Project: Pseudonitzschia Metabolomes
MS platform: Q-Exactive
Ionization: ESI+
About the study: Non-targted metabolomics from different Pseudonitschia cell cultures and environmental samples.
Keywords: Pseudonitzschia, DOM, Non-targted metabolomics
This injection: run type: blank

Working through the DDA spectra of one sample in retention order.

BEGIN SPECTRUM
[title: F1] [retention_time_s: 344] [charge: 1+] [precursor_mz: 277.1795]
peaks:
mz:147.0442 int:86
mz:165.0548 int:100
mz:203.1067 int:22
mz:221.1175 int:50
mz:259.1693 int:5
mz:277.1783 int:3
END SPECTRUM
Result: The ion is C17H25O3+. Class: Cinnamic acids and derivatives. Confidence 1.00.
Assigned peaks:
- m/z 147.0442 C9H7O2+
- m/z 165.0548 C9H9O3+
- m/z 203.1067 C13H15O2+ (loss of C4H10O)
- m/z 221.1175 C13H17O3+ (loss of C4H8)
- m/z 259.1693 C17H23O2+ (loss of H2O)
- m/z 277.1783 C17H25O3+ (precursor)

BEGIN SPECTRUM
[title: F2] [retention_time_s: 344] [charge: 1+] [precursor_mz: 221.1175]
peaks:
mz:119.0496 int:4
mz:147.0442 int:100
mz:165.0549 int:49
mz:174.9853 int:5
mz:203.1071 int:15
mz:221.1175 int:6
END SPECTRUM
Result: The ion is C13H17O3+. Confidence 1.00.
Assigned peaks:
- m/z 147.0442 C9H7O2+ (loss of C4H10O)
- m/z 165.0549 C9H9O3+ (loss of C4H8)
- m/z 203.1071 C13H15O2+ (loss of H2O)
- m/z 221.1175 C13H17O3+ (precursor)

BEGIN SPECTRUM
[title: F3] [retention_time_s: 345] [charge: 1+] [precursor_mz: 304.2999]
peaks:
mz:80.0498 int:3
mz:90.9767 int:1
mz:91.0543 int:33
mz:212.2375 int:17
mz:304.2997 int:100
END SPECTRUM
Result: [M]+ of C21H38N: Benzododecinium, CCCCCCCCCCCC[N+](C)(C)Cc1ccccc1, or an isomer much like it. Class: Benzene and substituted derivatives. Confidence 0.97.
Chance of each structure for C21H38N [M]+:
- 0.97 Benzododecinium, CCCCCCCCCCCC[N+](C)(C)Cc1ccccc1
- 0.03 none of these
Assigned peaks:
- m/z 80.0498 C5H6N+
- m/z 91.0543 C7H7+
- m/z 212.2375 C14H30N+ (loss of C7H8)
- m/z 304.2997 C21H38N+ (precursor)

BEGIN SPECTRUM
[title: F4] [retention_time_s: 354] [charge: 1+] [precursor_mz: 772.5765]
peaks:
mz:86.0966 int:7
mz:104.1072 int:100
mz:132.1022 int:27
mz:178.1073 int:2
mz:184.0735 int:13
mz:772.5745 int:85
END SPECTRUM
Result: Best ion formula, uncertain: C46H78NO8+.
Assigned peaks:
- m/z 86.0966 C5H12N+
- m/z 104.1072 C5H14NO+
- m/z 132.1022 C6H14NO2+
- m/z 184.0735 C9H12O4+•
- m/z 772.5745 C46H78NO8+ (precursor)

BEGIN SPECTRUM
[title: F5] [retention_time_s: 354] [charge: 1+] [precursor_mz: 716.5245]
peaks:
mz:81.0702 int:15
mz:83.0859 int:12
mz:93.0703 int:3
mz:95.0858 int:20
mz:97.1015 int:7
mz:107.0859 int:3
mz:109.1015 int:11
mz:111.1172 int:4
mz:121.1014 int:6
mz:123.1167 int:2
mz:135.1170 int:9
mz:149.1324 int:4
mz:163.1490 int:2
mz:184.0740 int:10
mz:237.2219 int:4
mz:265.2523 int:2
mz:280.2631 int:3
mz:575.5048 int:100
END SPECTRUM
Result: The ion is C39H75NO8P+. Class: Glycerophospholipids. Confidence 1.00.
Assigned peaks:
- m/z 81.0702 C6H9+
- m/z 83.0859 C6H11+
- m/z 95.0858 C7H11+
- m/z 97.1015 C7H13+
- m/z 109.1015 C8H13+
- m/z 121.1014 C9H13+
- m/z 135.1170 C10H15+
- m/z 184.0740 C5H15NO4P+
- m/z 575.5048 C37H67O4+

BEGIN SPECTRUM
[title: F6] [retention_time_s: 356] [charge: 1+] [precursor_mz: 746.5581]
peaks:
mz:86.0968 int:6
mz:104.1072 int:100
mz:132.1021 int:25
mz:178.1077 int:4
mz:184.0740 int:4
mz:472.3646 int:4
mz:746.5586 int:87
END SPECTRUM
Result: Ion C44H76NO8+, likely [M+H]+ of C44H75NO8; structure open. Class: Glycerolipids. Confidence 1.00.
Assigned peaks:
- m/z 86.0968 C5H12N+
- m/z 104.1072 C5H14NO+
- m/z 132.1021 C6H14NO2+
- m/z 746.5586 C44H76NO8+ (precursor)

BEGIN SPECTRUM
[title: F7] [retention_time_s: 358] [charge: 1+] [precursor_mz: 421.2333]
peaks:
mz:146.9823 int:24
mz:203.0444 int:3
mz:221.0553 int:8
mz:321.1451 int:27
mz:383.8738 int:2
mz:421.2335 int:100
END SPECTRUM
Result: Ion C18H39NaO7P+, likely [M+Na]+ of C18H39O7P; structure open. Class: Organic phosphoric acids and derivatives. Confidence 1.00.
Chance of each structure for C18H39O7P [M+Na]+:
- 0.17 Tri(butoxyethyl)phosphate, CCCCOCCOP(=O)(OCCOCCCC)OCCOCCCC
- 0.83 none of these
Assigned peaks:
- m/z 146.9823 C2H5NaO4P+
- m/z 203.0444 C6H13NaO4P+
- m/z 221.0553 C6H15NaO5P+
- m/z 321.1451 C12H27NaO6P+
- m/z 421.2335 C18H39NaO7P+ (precursor)

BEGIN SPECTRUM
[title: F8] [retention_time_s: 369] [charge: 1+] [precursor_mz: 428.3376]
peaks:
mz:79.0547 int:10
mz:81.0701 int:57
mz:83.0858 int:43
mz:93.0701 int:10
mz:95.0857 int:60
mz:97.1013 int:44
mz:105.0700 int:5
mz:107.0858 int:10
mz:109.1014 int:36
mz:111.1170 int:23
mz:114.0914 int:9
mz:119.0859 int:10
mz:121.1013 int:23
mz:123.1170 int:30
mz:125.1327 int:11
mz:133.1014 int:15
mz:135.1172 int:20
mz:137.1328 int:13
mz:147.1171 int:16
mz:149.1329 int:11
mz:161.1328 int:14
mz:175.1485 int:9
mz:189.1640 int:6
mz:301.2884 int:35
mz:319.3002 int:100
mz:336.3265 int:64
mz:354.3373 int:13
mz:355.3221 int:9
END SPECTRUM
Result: The ion is C24H46NO5+. Confidence 0.96.
Assigned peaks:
- m/z 79.0547 C6H7+
- m/z 81.0701 C6H9+
- m/z 83.0858 C6H11+
- m/z 93.0701 C7H9+
- m/z 95.0857 C7H11+
- m/z 97.1013 C7H13+
- m/z 105.0700 C8H9+
- m/z 107.0858 C8H11+
- m/z 109.1014 C8H13+
- m/z 111.1170 C8H15+
- m/z 114.0914 C6H12NO+
- m/z 119.0859 C9H11+
- m/z 121.1013 C9H13+
- m/z 123.1170 C9H15+
- m/z 125.1327 C9H17+
- m/z 133.1014 C10H13+
- m/z 135.1172 C10H15+
- m/z 137.1328 C10H17+
- m/z 147.1171 C11H15+
- m/z 149.1329 C11H17+
- m/z 161.1328 C12H17+
- m/z 175.1485 C13H19+
- m/z 189.1640 C14H21+
- m/z 301.2884 C22H37+
- m/z 319.3002 C22H39O+
- m/z 336.3265 C22H42NO+ (loss of C2H4O4)
- m/z 354.3373 C22H44NO2+ (loss of C2H2O3)
- m/z 355.3221 C22H43O3+ (loss of C2H3NO2)

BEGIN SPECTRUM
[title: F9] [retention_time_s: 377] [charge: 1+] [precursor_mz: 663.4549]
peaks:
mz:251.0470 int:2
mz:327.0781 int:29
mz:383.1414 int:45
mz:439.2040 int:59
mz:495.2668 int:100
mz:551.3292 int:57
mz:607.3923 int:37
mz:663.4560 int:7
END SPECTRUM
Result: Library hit: Tris(2,4-di-tert-butylphenyl)phosphate; C42H63O4P; [M+H]+; CC(C)(C)c1ccc(OP(=O)(Oc2ccc(C(C)(C)C)cc2C(C)(C)C)Oc2ccc(C(C)(C)C)cc2C(C)(C)C)c(C(C)(C)C)c1. Belongs to Organic acids and derivatives > Organic phosphoric acids and derivatives.
Assigned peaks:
- m/z 383.1414 C22H24O4P+
- m/z 439.2040 C26H32O4P+
- m/z 495.2668 C30H40O4P+
- m/z 551.3292 C34H48O4P+
- m/z 607.3923 C38H56O4P+ (loss of C4H8)
- m/z 663.4560 C42H64O4P+ (precursor)

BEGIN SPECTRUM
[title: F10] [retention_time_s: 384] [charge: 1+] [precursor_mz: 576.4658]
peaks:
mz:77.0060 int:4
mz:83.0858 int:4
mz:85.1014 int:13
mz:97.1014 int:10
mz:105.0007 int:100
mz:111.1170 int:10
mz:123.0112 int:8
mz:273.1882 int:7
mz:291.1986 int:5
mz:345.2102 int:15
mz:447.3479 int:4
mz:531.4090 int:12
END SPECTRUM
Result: The ion is C32H66NO5S+. Class: Carboxylic acids and derivatives. Confidence 0.96.
Assigned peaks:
- m/z 83.0858 C6H11+
- m/z 85.1014 C6H13+
- m/z 97.1014 C7H13+
- m/z 105.0007 C3H5O2S+
- m/z 111.1170 C8H15+
- m/z 123.0112 C3H7O3S+
- m/z 273.1882 C15H29O2S+
- m/z 291.1986 C15H31O3S+
- m/z 531.4090 C30H59O5S+ (loss of C2H7N)

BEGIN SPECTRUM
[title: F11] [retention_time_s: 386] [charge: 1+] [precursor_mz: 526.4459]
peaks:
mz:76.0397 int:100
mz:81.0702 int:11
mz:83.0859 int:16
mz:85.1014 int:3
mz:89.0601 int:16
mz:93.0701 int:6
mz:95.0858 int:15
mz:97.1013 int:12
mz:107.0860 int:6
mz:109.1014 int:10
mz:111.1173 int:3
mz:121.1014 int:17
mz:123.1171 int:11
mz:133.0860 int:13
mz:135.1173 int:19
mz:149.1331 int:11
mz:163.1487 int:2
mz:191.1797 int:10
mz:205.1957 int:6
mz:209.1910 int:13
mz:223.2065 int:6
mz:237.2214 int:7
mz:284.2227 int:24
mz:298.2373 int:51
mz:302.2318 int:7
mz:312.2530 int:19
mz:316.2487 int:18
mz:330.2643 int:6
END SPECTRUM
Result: Ion C31H60NO5+, likely [M+H]+ of C31H59NO5; structure open. Class: Carboxylic acids and derivatives. Confidence 1.00.
Assigned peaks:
- m/z 76.0397 C2H6NO2+
- m/z 81.0702 C6H9+
- m/z 83.0859 C6H11+
- m/z 93.0701 C7H9+
- m/z 95.0858 C7H11+
- m/z 97.1013 C7H13+
- m/z 107.0860 C8H11+
- m/z 109.1014 C8H13+
- m/z 121.1014 C9H13+
- m/z 123.1171 C9H15+
- m/z 135.1173 C10H15+
- m/z 149.1331 C11H17+
- m/z 191.1797 C14H23+
- m/z 205.1957 C15H25+
- m/z 209.1910 C14H25O+
- m/z 223.2065 C15H27O+
- m/z 237.2214 C16H29O+
- m/z 284.2227 C16H30NO3+
- m/z 298.2373 C17H32NO3+
- m/z 302.2318 C16H32NO4+
- m/z 312.2530 C18H34NO3+
- m/z 316.2487 C17H34NO4+
- m/z 330.2643 C18H36NO4+

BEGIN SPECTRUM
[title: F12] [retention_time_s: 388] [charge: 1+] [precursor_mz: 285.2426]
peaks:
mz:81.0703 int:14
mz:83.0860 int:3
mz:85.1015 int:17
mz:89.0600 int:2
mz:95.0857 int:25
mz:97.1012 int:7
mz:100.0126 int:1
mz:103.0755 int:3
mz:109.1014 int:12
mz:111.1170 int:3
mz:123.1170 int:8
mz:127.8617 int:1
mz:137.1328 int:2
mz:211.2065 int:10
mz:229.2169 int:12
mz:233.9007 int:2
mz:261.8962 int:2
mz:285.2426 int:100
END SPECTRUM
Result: The ion is C17H33O3+. Confidence 1.00.
Assigned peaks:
- m/z 81.0703 C6H9+
- m/z 83.0860 C6H11+
- m/z 85.1015 C6H13+
- m/z 95.0857 C7H11+
- m/z 97.1012 C7H13+
- m/z 103.0755 C5H11O2+
- m/z 109.1014 C8H13+
- m/z 111.1170 C8H15+
- m/z 123.1170 C9H15+
- m/z 137.1328 C10H17+
- m/z 211.2065 C14H27O+ (loss of C3H6O2)
- m/z 229.2169 C14H29O2+ (loss of C3H4O)
- m/z 285.2426 C17H33O3+ (precursor)

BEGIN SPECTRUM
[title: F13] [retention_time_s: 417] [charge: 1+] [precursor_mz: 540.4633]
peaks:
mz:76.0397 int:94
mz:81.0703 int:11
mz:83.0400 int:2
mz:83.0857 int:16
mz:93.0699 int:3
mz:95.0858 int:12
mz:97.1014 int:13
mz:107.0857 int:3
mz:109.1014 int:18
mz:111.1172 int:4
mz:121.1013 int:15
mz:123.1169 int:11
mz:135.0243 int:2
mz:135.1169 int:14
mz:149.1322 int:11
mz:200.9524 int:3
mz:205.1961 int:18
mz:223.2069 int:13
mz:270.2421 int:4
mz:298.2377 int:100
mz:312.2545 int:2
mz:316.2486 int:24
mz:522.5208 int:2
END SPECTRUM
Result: The ion is C32H62NO5+. Class: Carboxylic acids and derivatives. Confidence 1.00.
Assigned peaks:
- m/z 76.0397 C2H6NO2+
- m/z 81.0703 C6H9+
- m/z 83.0857 C6H11+
- m/z 95.0858 C7H11+
- m/z 97.1014 C7H13+
- m/z 109.1014 C8H13+
- m/z 111.1172 C8H15+
- m/z 121.1013 C9H13+
- m/z 123.1169 C9H15+
- m/z 135.1169 C10H15+
- m/z 149.1322 C11H17+
- m/z 205.1961 C15H25+
- m/z 223.2069 C15H27O+
- m/z 298.2377 C17H32NO3+
- m/z 316.2486 C17H34NO4+

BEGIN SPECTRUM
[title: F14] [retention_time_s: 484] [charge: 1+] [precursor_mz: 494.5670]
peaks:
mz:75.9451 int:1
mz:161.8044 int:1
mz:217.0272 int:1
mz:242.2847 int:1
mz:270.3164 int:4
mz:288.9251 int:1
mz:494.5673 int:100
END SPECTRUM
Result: The ion is C34H72N+. Confidence 0.97.
Assigned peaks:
- m/z 242.2847 C16H36N+
- m/z 270.3164 C18H40N+
- m/z 494.5673 C34H72N+ (precursor)
